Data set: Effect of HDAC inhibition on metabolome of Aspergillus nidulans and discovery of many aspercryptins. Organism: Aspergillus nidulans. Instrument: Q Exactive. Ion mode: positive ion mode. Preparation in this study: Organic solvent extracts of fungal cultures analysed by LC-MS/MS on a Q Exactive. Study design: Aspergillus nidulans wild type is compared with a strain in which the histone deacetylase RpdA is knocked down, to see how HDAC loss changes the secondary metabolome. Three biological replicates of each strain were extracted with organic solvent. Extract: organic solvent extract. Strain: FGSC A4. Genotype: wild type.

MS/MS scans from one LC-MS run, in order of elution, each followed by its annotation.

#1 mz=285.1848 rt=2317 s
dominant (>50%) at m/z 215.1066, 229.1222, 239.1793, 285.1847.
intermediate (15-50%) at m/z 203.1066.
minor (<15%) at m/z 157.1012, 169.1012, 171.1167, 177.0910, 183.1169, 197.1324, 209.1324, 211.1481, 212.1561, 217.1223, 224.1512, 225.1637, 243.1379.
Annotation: Composition C19H25O2+; not identified further. (p = 1.00).
Peak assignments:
- 157.1012 = C12H13+ (loss of C7H12O2)
- 169.1012 = C13H13+ (loss of C6H12O2)
- 171.1167 = C13H15+ (loss of C6H10O2)
- 177.0910 = C11H13O2+ (loss of C8H12)
- 183.1169 = C14H15+ (loss of C5H10O2)
- 197.1324 = C15H17+ (loss of C4H8O2)
- 203.1066 = C13H15O2+ (loss of C6H10)
- 209.1324 = C16H17+ (loss of C3H8O2)
- 211.1481 = C16H19+ (loss of C3H6O2)
- 215.1066 = C14H15O2+ (loss of C5H10)
- 217.1223 = C14H17O2+ (loss of C5H8)
- 225.1637 = C17H21+ (loss of C2H4O2)
- 229.1222 = C15H17O2+ (loss of C4H8)
- 239.1793 = C18H23+ (loss of CH2O2)
- 243.1379 = C16H19O2+ (loss of C3H6)
- 285.1847 = precursor

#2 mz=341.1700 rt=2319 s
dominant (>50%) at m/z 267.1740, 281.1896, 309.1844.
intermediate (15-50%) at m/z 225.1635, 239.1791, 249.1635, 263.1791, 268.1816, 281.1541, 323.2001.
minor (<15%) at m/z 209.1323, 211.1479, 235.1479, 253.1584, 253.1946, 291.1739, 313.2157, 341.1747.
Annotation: Not annotated.

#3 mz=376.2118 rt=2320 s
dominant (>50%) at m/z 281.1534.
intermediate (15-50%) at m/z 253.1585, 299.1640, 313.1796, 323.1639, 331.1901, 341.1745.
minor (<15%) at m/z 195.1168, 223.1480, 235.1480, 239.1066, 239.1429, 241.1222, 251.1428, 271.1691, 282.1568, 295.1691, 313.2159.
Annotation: Composition C21H30NO5+; not identified further. (p = 0.99).
Peak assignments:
- 195.1168 = C15H15+ (loss of C6H15NO5)
- 223.1480 = C17H19+ (loss of C4H11NO5)
- 235.1480 = C18H19+ (loss of C3H11NO5)
- 239.1429 = C17H19O+ (loss of C4H11NO4)
- 241.1222 = C16H17O2+ (loss of C5H13NO3)
- 251.1428 = C18H19O+ (loss of C3H11NO4)
- 253.1585 = C18H21O+ (loss of C3H9NO4)
- 271.1691 = C18H23O2+ (loss of C3H7NO3)
- 281.1534 = C19H21O2+ (loss of C2H9NO3)
- 295.1691 = C20H23O2+ (loss of CH7NO3)
- 299.1640 = C19H23O3+ (loss of C2H7NO2)
- 313.1796 = C20H25O3+ (loss of CH5NO2)
- 323.1639 = C21H23O3+ (loss of 2 H2O + NH3)
- 331.1901 = C20H27O4+ (loss of CH3NO)
- 341.1745 = C21H25O4+ (loss of H2O + NH3)

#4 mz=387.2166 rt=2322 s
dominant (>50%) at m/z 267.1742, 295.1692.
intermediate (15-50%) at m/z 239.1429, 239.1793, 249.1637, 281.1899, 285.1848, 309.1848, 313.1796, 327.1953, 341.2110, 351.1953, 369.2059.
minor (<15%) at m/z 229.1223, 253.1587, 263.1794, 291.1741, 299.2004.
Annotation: Composition C23H31O5+; not identified further. (p = 1.00).
Peak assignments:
- 229.1223 = C15H17O2+ (loss of C8H14O3)
- 239.1429 = C17H19O+ (loss of C6H12O4)
- 239.1793 = C18H23+ (loss of C5H8O5)
- 249.1637 = C19H21+ (loss of C4H10O5)
- 253.1587 = C18H21O+ (loss of C5H10O4)
- 263.1794 = C20H23+ (loss of C3H8O5)
- 267.1742 = C19H23O+ (loss of C4H8O4)
- 281.1899 = C20H25O+ (loss of C3H6O4)
- 285.1848 = C19H25O2+ (loss of C4H6O3)
- 291.1741 = C21H23O+ (loss of C2H8O4)
- 295.1692 = C20H23O2+ (loss of C3H8O3)
- 299.2004 = C20H27O2+ (loss of C3H4O3)
- 309.1848 = C21H25O2+ (loss of C2H6O3)
- 313.1796 = C20H25O3+ (loss of C3H6O2)
- 327.1953 = C21H27O3+ (loss of C2H4O2)
- 341.2110 = C22H29O3+ (loss of CH2O2)
- 351.1953 = C23H27O3+ (loss of 2 H2O)
- 369.2059 = C23H29O4+ (loss of H2O)

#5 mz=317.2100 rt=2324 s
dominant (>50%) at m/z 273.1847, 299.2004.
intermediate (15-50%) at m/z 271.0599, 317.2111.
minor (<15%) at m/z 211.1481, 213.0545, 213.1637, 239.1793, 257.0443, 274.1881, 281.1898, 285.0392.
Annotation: Composition C20H29O3+; not identified further. (p = 0.99).
Peak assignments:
- 211.1481 = C16H19+ (loss of C4H10O3)
- 213.1637 = C16H21+ (loss of C4H8O3)
- 239.1793 = C18H23+ (loss of C2H6O3)
- 273.1847 = C18H25O2+ (loss of C2H4O)
- 281.1898 = C20H25O+ (loss of 2 H2O)
- 299.2004 = C20H27O2+ (loss of H2O)
- 317.2111 = precursor

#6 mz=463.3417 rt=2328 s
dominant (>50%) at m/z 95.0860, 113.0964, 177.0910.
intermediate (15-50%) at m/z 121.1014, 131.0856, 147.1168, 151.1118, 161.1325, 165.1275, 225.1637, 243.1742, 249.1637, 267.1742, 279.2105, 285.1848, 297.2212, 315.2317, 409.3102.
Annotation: Composition C28H47O5+; not identified further. (p = 0.96).
Peak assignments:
- 95.0860 = C7H11+
- 113.0964 = C7H13O+
- 121.1014 = C9H13+
- 131.0856 = C10H11+
- 147.1168 = C11H15+
- 151.1118 = C10H15O+
- 161.1325 = C12H17+
- 165.1275 = C11H17O+
- 177.0910 = C11H13O2+
- 225.1637 = C17H21+
- 243.1742 = C17H23O+
- 249.1637 = C19H21+
- 315.2317 = C21H31O2+ (loss of C7H16O3)
- 409.3102 = C28H41O2+ (loss of 3 H2O)

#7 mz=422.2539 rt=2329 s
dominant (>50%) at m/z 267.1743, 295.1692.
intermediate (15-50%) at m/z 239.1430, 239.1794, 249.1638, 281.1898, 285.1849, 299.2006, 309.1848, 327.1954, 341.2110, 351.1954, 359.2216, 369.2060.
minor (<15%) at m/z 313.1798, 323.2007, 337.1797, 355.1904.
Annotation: Likely formula C23H32O6 ([M+NH4]+, ion C23H36NO6+). (p = 0.98).
Peak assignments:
- 239.1794 = C18H23+ (loss of C5H13NO6)
- 281.1898 = C20H25O+ (loss of C3H11NO5)
- 285.1849 = C19H25O2+ (loss of C4H11NO4)
- 295.1692 = C20H23O2+ (loss of C3H13NO4)
- 299.2006 = C20H27O2+ (loss of C3H9NO4)
- 309.1848 = C21H25O2+ (loss of C2H11NO4)
- 313.1798 = C20H25O3+ (loss of C3H11NO3)
- 323.2007 = C22H27O2+ (loss of CH9NO4)
- 327.1954 = C21H27O3+ (loss of C2H9NO3)
- 337.1797 = C22H25O3+ (loss of CH11NO3)
- 341.2110 = C22H29O3+ (loss of CH7NO3)
- 351.1954 = C23H27O3+ (loss of H9NO3)
- 355.1904 = C22H27O4+ (loss of CH9NO2)
- 359.2216 = C22H31O4+ (loss of CH5NO2)
- 369.2060 = C23H29O4+ (loss of 2 H2O + NH3)

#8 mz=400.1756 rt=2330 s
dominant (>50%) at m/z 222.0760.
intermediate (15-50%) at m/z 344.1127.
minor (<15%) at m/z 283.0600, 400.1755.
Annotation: Likely formula C22H25NO6 ([M+H]+, ion C22H26NO6+). (p = 0.98).
Peak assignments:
- 222.0760 = C11H12NO4+ (loss of C11H14O2)
- 283.0600 = C16H11O5+ (loss of C6H15NO)
- 344.1127 = C18H18NO6+ (loss of C4H8)
- 400.1755 = precursor

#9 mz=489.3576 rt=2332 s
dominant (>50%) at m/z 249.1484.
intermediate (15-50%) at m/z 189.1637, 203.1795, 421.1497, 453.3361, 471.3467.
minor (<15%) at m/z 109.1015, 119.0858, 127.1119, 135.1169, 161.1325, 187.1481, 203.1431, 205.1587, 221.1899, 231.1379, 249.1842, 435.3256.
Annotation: Composition C30H49O5+; not identified further. (p = 1.00).
Peak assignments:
- 109.1015 = C8H13+
- 119.0858 = C9H11+
- 127.1119 = C8H15O+
- 135.1169 = C10H15+
- 161.1325 = C12H17+
- 187.1481 = C14H19+
- 189.1637 = C14H21+
- 203.1431 = C14H19O+
- 203.1795 = C15H23+
- 205.1587 = C14H21O+
- 221.1899 = C15H25O+
- 231.1379 = C15H19O2+
- 249.1484 = C15H21O3+
- 435.3256 = C30H43O2+ (loss of 3 H2O)
- 453.3361 = C30H45O3+ (loss of 2 H2O)
- 471.3467 = C30H47O4+ (loss of H2O)

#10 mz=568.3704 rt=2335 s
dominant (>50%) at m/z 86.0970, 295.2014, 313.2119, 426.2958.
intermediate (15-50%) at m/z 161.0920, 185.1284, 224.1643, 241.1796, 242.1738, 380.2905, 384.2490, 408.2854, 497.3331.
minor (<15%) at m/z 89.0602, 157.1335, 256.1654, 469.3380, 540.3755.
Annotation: Likely formula C28H49N5O7 ([M+H]+, ion C28H50N5O7+). Likely class: Peptidomimetics. (p = 1.00).
Peak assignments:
- 86.0970 = C5H12N+
- 157.1335 = C8H17N2O+
- 161.0920 = C6H13N2O3+
- 185.1284 = C9H17N2O2+
- 224.1643 = C13H22NO2+
- 241.1796 = C14H25O3+
- 256.1654 = C12H22N3O3+
- 295.2014 = C16H27N2O3+
- 380.2905 = C21H38N3O3+ (loss of C7H12N2O4)
- 384.2490 = C19H34N3O5+ (loss of C9H16N2O2)
- 408.2854 = C22H38N3O4+ (loss of C6H12N2O3)
- 426.2958 = C22H40N3O5+ (loss of C6H10N2O2)
- 469.3380 = C24H45N4O5+ (loss of C4H5NO2)
- 497.3331 = C25H45N4O6+ (loss of C3H5NO)
- 540.3755 = C27H50N5O6+ (loss of CO)
Chance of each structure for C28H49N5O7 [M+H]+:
- CCCCCCCCC1CC(=O)NCC(=O)NC(C)C(=O)NC(CC(C)C)C(=O)NC(C)C(=O)NC(C)C(=O)O1 (in silico): 0.08
- Isariin C, CCCCCCC1CC(=O)NCC(=O)NC(C(C)C)C(=O)NC(CC(C)C)C(=O)NC(C)C(=O)NC(C)C(=O)O1: 0.05
- CCCCCCC(C)C1CC(=O)NCC(=O)NC(C)C(=O)NC(CC(C)C)C(=O)NC(C)C(=O)NC(C)C(=O)O1 (in silico): 0.03
- other: 0.84

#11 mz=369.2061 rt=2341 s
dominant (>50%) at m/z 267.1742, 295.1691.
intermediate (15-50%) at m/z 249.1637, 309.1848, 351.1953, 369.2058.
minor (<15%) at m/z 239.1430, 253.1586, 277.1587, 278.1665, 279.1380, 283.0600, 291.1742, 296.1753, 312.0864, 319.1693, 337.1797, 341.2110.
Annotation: Composition C23H29O4+; not identified further. (p = 1.00).
Peak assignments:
- 239.1430 = C17H19O+ (loss of C6H10O3)
- 249.1637 = C19H21+ (loss of C4H8O4)
- 253.1586 = C18H21O+ (loss of C5H8O3)
- 267.1742 = C19H23O+ (loss of C4H6O3)
- 277.1587 = C20H21O+ (loss of C3H8O3)
- 279.1380 = C19H19O2+ (loss of C4H10O2)
- 291.1742 = C21H23O+ (loss of C2H6O3)
- 295.1691 = C20H23O2+ (loss of C3H6O2)
- 309.1848 = C21H25O2+ (loss of C2H4O2)
- 319.1693 = C22H23O2+ (loss of CH6O2)
- 337.1797 = C22H25O3+ (loss of CH4O)
- 341.2110 = C22H29O3+ (loss of CO)
- 351.1953 = C23H27O3+ (loss of H2O)
- 369.2058 = precursor

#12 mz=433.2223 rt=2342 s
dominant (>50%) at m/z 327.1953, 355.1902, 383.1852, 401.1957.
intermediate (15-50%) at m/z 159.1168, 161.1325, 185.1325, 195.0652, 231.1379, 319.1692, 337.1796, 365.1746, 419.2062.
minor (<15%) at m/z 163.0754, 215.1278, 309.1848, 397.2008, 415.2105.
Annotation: Likely formula C24H32O7 ([M+H]+, ion C24H33O7+). (p = 0.95).
Peak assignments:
- 159.1168 = C12H15+
- 161.1325 = C12H17+
- 163.0754 = C10H11O2+
- 185.1325 = C14H17+
- 195.0652 = C10H11O4+
- 215.1278 = C11H19O4+
- 231.1379 = C15H19O2+
- 309.1848 = C21H25O2+ (loss of C3H8O5)
- 319.1692 = C22H23O2+ (loss of C2H10O5)
- 327.1953 = C21H27O3+ (loss of C3H6O4)
- 337.1796 = C22H25O3+ (loss of C2H8O4)
- 355.1902 = C22H27O4+ (loss of C2H6O3)
- 365.1746 = C23H25O4+ (loss of CH8O3)
- 383.1852 = C23H27O5+ (loss of CH6O2)
- 397.2008 = C24H29O5+ (loss of 2 H2O)
- 401.1957 = C23H29O6+ (loss of CH4O)
- 419.2062 = C23H31O7+ (loss of CH2)

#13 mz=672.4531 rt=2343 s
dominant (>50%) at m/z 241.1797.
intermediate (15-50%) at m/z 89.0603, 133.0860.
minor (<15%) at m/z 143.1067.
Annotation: Likely formula C32H62O13 ([M+NH4]+, ion C32H66NO13+). (p = 0.96).
Peak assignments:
- 89.0603 = C4H9O2+
- 133.0860 = C6H13O3+
- 143.1067 = C8H15O2+
- 241.1797 = C14H25O3+

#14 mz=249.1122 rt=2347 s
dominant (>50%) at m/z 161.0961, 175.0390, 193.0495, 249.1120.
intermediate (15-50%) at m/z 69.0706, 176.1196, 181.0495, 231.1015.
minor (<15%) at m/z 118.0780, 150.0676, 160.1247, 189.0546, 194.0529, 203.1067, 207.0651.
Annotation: Likely formula C14H16O4 ([M+H]+, ion C14H17O4+). (p = 0.96).
Peak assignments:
- 69.0706 = C5H9+ (loss of C9H8O4)
- 118.0780 = C9H10+•
- 161.0961 = C11H13O+ (loss of C3H4O3)
- 175.0390 = C10H7O3+ (loss of C4H10O)
- 176.1196 = C12H16O+•
- 181.0495 = C9H9O4+ (loss of C5H8)
- 189.0546 = C11H9O3+ (loss of C3H8O)
- 193.0495 = C10H9O4+ (loss of C4H8)
- 203.1067 = C13H15O2+ (loss of CH2O2)
- 207.0651 = C11H11O4+ (loss of C3H6)
- 231.1015 = C14H15O3+ (loss of H2O)
- 249.1120 = precursor

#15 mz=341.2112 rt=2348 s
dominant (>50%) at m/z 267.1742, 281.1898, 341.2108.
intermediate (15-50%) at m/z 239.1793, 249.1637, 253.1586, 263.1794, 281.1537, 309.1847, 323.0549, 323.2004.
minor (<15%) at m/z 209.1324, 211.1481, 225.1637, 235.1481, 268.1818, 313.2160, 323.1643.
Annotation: Composition C22H29O3+; not identified further. (p = 1.00).
Peak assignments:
- 209.1324 = C16H17+ (loss of C6H12O3)
- 211.1481 = C16H19+ (loss of C6H10O3)
- 225.1637 = C17H21+ (loss of C5H8O3)
- 235.1481 = C18H19+ (loss of C4H10O3)
- 239.1793 = C18H23+ (loss of C4H6O3)
- 249.1637 = C19H21+ (loss of C3H8O3)
- 253.1586 = C18H21O+ (loss of C4H8O2)
- 263.1794 = C20H23+ (loss of C2H6O3)
- 267.1742 = C19H23O+ (loss of C3H6O2)
- 268.1818 = C19H24O+•
- 281.1537 = C19H21O2+ (loss of C3H8O)
- 281.1898 = C20H25O+ (loss of C2H4O2)
- 309.1847 = C21H25O2+ (loss of CH4O)
- 313.2160 = C21H29O2+ (loss of CO)
- 323.2004 = C22H27O2+ (loss of H2O)
- 341.2108 = precursor

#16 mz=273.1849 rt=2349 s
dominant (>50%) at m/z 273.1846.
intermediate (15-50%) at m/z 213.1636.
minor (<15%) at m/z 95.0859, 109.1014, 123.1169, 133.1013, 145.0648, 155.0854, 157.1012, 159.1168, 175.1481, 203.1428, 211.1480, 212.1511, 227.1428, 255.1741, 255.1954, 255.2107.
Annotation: Composition C18H25O2+; not identified further. (p = 0.99).
Peak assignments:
- 95.0859 = C7H11+ (loss of C11H14O2)
- 109.1014 = C8H13+ (loss of C10H12O2)
- 123.1169 = C9H15+ (loss of C9H10O2)
- 133.1013 = C10H13+ (loss of C8H12O2)
- 145.0648 = C10H9O+ (loss of C8H16O)
- 155.0854 = C12H11+ (loss of C6H14O2)
- 157.1012 = C12H13+ (loss of C6H12O2)
- 159.1168 = C12H15+ (loss of C6H10O2)
- 175.1481 = C13H19+ (loss of C5H6O2)
- 203.1428 = C14H19O+ (loss of C4H6O)
- 211.1480 = C16H19+ (loss of C2H6O2)
- 213.1636 = C16H21+ (loss of C2H4O2)
- 227.1428 = C16H19O+ (loss of C2H6O)
- 255.1741 = C18H23O+ (loss of H2O)
- 273.1846 = precursor

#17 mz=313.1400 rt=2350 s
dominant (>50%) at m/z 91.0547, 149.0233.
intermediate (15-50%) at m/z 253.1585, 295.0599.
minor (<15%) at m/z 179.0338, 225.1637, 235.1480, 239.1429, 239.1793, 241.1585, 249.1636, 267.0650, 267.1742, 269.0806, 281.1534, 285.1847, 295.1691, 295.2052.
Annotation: Unassigned.

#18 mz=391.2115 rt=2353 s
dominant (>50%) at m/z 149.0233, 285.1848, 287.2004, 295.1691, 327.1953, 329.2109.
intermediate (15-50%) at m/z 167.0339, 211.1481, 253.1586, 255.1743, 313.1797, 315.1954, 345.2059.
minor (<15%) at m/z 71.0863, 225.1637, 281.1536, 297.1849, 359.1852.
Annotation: Composition C22H31O6+; not identified further. (p = 1.00).
Peak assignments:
- 71.0863 = C5H11+
- 149.0233 = C8H5O3+
- 167.0339 = C8H7O4+
- 211.1481 = C16H19+ (loss of C6H12O6)
- 225.1637 = C17H21+ (loss of C5H10O6)
- 253.1586 = C18H21O+ (loss of C4H10O5)
- 255.1743 = C18H23O+ (loss of C4H8O5)
- 281.1536 = C19H21O2+ (loss of C3H10O4)
- 285.1848 = C19H25O2+ (loss of C3H6O4)
- 287.2004 = C19H27O2+ (loss of C3H4O4)
- 295.1691 = C20H23O2+ (loss of C2H8O4)
- 297.1849 = C20H25O2+ (loss of C2H6O4)
- 313.1797 = C20H25O3+ (loss of C2H6O3)
- 315.1954 = C20H27O3+ (loss of C2H4O3)
- 327.1953 = C21H27O3+ (loss of CH2O2 + H2O)
- 329.2109 = C21H29O3+ (loss of CH2O3)
- 345.2059 = C21H29O4+ (loss of CH2O2)
- 359.1852 = C21H27O5+ (loss of CH4O)

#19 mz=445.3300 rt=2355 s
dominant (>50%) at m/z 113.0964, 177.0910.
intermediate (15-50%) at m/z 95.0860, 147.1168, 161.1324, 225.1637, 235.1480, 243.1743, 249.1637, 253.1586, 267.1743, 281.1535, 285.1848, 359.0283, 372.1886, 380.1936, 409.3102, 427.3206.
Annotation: Composition C28H45O4+; not identified further. (p = 0.99).
Peak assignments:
- 95.0860 = C7H11+
- 113.0964 = C7H13O+
- 147.1168 = C11H15+
- 161.1324 = C12H17+
- 177.0910 = C11H13O2+
- 225.1637 = C17H21+
- 235.1480 = C18H19+
- 243.1743 = C17H23O+
- 285.1848 = C19H25O2+ (loss of C9H20O2)
- 409.3102 = C28H41O2+ (loss of 2 H2O)
- 427.3206 = C28H43O3+ (loss of H2O)

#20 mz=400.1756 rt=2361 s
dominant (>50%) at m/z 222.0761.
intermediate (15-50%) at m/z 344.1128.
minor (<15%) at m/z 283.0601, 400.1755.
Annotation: Likely formula C22H25NO6 ([M+H]+, ion C22H26NO6+). (p = 0.98).
Peak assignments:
- 222.0761 = C11H12NO4+ (loss of C11H14O2)
- 283.0601 = C16H11O5+ (loss of C6H15NO)
- 344.1128 = C18H18NO6+ (loss of C4H8)
- 400.1755 = precursor

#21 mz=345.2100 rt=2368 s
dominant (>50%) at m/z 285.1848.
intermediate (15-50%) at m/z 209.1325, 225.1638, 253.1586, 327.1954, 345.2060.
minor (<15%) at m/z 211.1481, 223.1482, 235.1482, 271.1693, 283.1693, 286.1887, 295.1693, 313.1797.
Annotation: Unassigned.

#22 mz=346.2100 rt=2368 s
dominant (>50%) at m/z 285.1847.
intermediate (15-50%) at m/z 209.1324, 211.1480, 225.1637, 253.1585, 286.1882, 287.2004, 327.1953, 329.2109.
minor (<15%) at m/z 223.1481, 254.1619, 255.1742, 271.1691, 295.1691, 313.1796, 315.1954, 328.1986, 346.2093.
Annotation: Not annotated.

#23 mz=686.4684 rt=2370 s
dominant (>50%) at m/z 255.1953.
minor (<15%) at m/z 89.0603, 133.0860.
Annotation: Likely formula C33H64O13 ([M+NH4]+, ion C33H68NO13+). (p = 0.90).
Peak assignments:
- 89.0603 = C4H9O2+
- 133.0860 = C6H13O3+
- 255.1953 = C15H27O3+
Chance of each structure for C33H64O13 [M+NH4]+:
- CC(=O)CCCCCCCCCCC(=O)OCCOCCOCCOCCOCCOCCOCCOCCOCCOCCO (in silico): 0.13
- other: 0.87

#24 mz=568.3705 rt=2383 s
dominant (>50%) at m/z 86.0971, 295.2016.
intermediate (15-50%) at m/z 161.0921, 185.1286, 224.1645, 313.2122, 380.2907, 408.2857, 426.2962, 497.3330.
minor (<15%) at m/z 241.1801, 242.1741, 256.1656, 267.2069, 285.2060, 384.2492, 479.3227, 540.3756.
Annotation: Likely formula C28H49N5O7 ([M+H]+, ion C28H50N5O7+). Likely class: Peptidomimetics. (p = 1.00).
Peak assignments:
- 86.0971 = C5H12N+
- 161.0921 = C6H13N2O3+
- 185.1286 = C9H17N2O2+
- 224.1645 = C13H22NO2+
- 241.1801 = C14H25O3+
- 256.1656 = C12H22N3O3+
- 267.2069 = C15H27N2O2+
- 285.2060 = C16H29O4+
- 295.2016 = C16H27N2O3+
- 313.2122 = C16H29N2O4+
- 380.2907 = C21H38N3O3+ (loss of C7H12N2O4)
- 384.2492 = C19H34N3O5+ (loss of C9H16N2O2)
- 408.2857 = C22H38N3O4+ (loss of C6H12N2O3)
- 426.2962 = C22H40N3O5+ (loss of C6H10N2O2)
- 479.3227 = C25H43N4O5+ (loss of C3H7NO2)
- 497.3330 = C25H45N4O6+ (loss of C3H5NO)
- 540.3756 = C27H50N5O6+ (loss of CO)
Chance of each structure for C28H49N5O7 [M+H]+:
- CCCCCCCCC1CC(=O)NCC(=O)NC(C)C(=O)NC(CC(C)C)C(=O)NC(C)C(=O)NC(C)C(=O)O1 (in silico): 0.08
- Isariin C, CCCCCCC1CC(=O)NCC(=O)NC(C(C)C)C(=O)NC(CC(C)C)C(=O)NC(C)C(=O)NC(C)C(=O)O1: 0.05
- CCCCCCC(C)C1CC(=O)NCC(=O)NC(C)C(=O)NC(CC(C)C)C(=O)NC(C)C(=O)NC(C)C(=O)O1 (in silico): 0.03
- other: 0.84

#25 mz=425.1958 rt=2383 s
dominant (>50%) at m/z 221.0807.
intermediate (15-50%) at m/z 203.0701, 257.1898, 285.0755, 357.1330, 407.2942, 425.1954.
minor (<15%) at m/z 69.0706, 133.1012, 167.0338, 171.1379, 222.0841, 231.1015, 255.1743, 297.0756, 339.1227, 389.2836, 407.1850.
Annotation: Composition C25H29O6+; not identified further. (p = 0.96).
Peak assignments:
- 69.0706 = C5H9+
- 133.1012 = C10H13+
- 167.0338 = C8H7O4+
- 171.1379 = C10H19O2+
- 203.0701 = C12H11O3+
- 221.0807 = C12H13O4+
- 231.1015 = C14H15O3+ (loss of C11H14O3)
- 255.1743 = C18H23O+ (loss of C7H6O5)
- 257.1898 = C18H25O+ (loss of C7H4O5)
- 285.0755 = C16H13O5+ (loss of C9H16O)
- 297.0756 = C17H13O5+ (loss of C8H16O)
- 339.1227 = C20H19O5+ (loss of C5H10O)
- 357.1330 = C20H21O6+ (loss of C5H8)
- 407.1850 = C25H27O5+ (loss of H2O)
- 425.1954 = precursor

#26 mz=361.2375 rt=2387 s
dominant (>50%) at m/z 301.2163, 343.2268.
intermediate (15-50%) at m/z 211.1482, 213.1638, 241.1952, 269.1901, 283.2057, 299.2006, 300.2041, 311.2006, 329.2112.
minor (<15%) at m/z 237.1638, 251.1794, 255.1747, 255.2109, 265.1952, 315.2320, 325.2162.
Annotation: Composition C22H33O4+; not identified further. (p = 1.00).
Peak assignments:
- 211.1482 = C16H19+ (loss of C6H14O4)
- 213.1638 = C16H21+ (loss of C6H12O4)
- 241.1952 = C18H25+ (loss of C4H8O4)
- 251.1794 = C19H23+ (loss of C3H10O4)
- 255.1747 = C18H23O+ (loss of C4H10O3)
- 255.2109 = C19H27+ (loss of C3H6O4)
- 265.1952 = C20H25+ (loss of C2H8O4)
- 269.1901 = C19H25O+ (loss of C3H8O3)
- 283.2057 = C20H27O+ (loss of C2H6O3)
- 299.2006 = C20H27O2+ (loss of C2H6O2)
- 301.2163 = C20H29O2+ (loss of C2H4O2)
- 311.2006 = C21H27O2+ (loss of CH6O2)
- 315.2320 = C21H31O2+ (loss of CH2O2)
- 325.2162 = C22H29O2+ (loss of 2 H2O)
- 329.2112 = C21H29O3+ (loss of CH4O)
- 343.2268 = C22H31O3+ (loss of H2O)

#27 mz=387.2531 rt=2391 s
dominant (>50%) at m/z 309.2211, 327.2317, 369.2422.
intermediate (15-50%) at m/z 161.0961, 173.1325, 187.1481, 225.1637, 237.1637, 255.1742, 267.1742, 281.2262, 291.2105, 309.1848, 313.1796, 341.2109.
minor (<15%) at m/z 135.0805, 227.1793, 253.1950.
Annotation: Composition C24H35O4+; not identified further. (p = 1.00).
Peak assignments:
- 135.0805 = C9H11O+
- 161.0961 = C11H13O+
- 173.1325 = C13H17+
- 187.1481 = C14H19+
- 225.1637 = C17H21+ (loss of C7H14O4)
- 227.1793 = C17H23+ (loss of C7H12O4)
- 237.1637 = C18H21+ (loss of C6H14O4)
- 253.1950 = C19H25+ (loss of C5H10O4)
- 255.1742 = C18H23O+ (loss of C6H12O3)
- 267.1742 = C19H23O+ (loss of C5H12O3)
- 281.2262 = C21H29+ (loss of C3H6O4)
- 291.2105 = C22H27+ (loss of C2H8O4)
- 309.1848 = C21H25O2+ (loss of C3H10O2)
- 309.2211 = C22H29O+ (loss of C2H6O3)
- 313.1796 = C20H25O3+ (loss of C4H10O)
- 327.2317 = C22H31O2+ (loss of C2H4O2)
- 341.2109 = C22H29O3+ (loss of C2H6O)
- 369.2422 = C24H33O3+ (loss of H2O)

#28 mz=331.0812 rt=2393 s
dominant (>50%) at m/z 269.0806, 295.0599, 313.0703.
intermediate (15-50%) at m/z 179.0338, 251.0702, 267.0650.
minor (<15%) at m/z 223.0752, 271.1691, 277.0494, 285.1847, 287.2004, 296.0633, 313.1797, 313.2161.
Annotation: Composition C17H15O7+; not identified further. (p = 0.99).
Peak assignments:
- 179.0338 = C9H7O4+ (loss of C8H8O3)
- 223.0752 = C15H11O2+ (loss of C2H4O5)
- 251.0702 = C16H11O3+ (loss of CH4O4)
- 267.0650 = C16H11O4+ (loss of CH2O2 + H2O)
- 269.0806 = C16H13O4+ (loss of CH2O3)
- 277.0494 = C17H9O4+ (loss of 3 H2O)
- 295.0599 = C17H11O5+ (loss of 2 H2O)
- 313.0703 = C17H13O6+ (loss of H2O)

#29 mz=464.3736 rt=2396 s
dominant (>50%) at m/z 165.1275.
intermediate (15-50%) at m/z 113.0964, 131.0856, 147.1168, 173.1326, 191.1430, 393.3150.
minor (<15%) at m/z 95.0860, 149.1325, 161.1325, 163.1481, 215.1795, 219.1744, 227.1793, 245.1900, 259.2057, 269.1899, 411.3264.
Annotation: Composition C28H50NO4+; not identified further. (p = 0.95).
Peak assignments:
- 95.0860 = C7H11+
- 113.0964 = C7H13O+
- 131.0856 = C10H11+
- 147.1168 = C11H15+
- 149.1325 = C11H17+
- 161.1325 = C12H17+
- 163.1481 = C12H19+
- 165.1275 = C11H17O+
- 173.1326 = C13H17+
- 191.1430 = C13H19O+
- 215.1795 = C16H23+
- 219.1744 = C15H23O+
- 227.1793 = C17H23+
- 245.1900 = C17H25O+
- 259.2057 = C18H27O+
- 393.3150 = C28H41O+ (loss of H9NO3)
- 411.3264 = C28H43O2+ (loss of 2 H2O + NH3)
